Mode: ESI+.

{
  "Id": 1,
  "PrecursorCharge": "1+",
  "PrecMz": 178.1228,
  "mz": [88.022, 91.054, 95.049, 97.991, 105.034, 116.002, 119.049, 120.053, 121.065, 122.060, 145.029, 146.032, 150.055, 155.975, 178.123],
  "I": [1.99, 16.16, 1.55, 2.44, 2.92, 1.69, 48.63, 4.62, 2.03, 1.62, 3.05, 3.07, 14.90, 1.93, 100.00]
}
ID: Composition C11H16NO+; not identified further. Retention 1.8 min.
Annotated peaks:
  m/z 178.123 C11H16NO+ precursor
  m/z 121.065 C8H9O+
  m/z 119.049 C8H7O+
  m/z 105.034 C7H5O+
  m/z 91.054 C7H7+

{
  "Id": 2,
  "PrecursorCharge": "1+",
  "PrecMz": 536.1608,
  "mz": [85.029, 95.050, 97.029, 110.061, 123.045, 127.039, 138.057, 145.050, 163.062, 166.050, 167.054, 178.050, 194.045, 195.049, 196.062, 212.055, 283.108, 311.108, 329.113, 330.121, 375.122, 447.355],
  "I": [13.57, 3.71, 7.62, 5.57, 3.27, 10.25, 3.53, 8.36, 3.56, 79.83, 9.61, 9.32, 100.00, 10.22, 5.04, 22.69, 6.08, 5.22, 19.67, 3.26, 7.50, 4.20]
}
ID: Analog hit: DIMBOA + O-Hex | COc1ccc2c(c1)OC(OC1OC(CO)C(O)C(O)C1O)C(=O)N2O | [M+H]+ | delta +162.0528 | +C6H10O5. So [M+H]+ of C21H29NO15. Treat the relationship as a lead only. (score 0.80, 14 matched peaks). Retention 1.8 min.
Annotated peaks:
  m/z 212.055 C9H10NO5+
  m/z 196.062 C9H10NO4+
  m/z 194.045 C9H8NO4+
  m/z 178.050 C9H8NO3+
  m/z 166.050 C8H8NO3+
  m/z 95.050 C6H7O+
  m/z 85.029 C4H5O2+

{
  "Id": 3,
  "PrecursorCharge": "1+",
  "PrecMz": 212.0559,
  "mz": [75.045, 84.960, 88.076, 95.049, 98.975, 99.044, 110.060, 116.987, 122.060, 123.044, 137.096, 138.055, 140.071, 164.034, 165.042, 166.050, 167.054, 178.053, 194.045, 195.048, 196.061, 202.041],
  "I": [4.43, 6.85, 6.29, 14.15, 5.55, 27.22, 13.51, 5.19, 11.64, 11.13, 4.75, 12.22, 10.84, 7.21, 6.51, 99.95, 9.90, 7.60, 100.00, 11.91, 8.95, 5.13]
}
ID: Composition C9H10NO5+; not identified further. Retention 1.8 min.
Annotated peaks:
  m/z 194.045 C9H8NO4+
  m/z 166.050 C8H8NO3+
  m/z 164.034 C8H6NO3+
  m/z 140.071 C7H10NO2+
  m/z 138.055 C7H8NO2+
  m/z 123.044 C7H7O2+
  m/z 122.060 C7H8NO+
  m/z 110.060 C6H8NO+
  m/z 99.044 C5H7O2+
  m/z 95.049 C6H7O+
  m/z 75.045 C3H7O2+

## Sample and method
Organism or sample type: Zea mays
MS platform: Q-Exactive
Preparation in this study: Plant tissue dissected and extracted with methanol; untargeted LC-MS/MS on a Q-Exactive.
Treatment: untreated control
Material: corn plant tissue
Extract: methanol
Dataset: Corn-Bacillus Interaction V
Keywords: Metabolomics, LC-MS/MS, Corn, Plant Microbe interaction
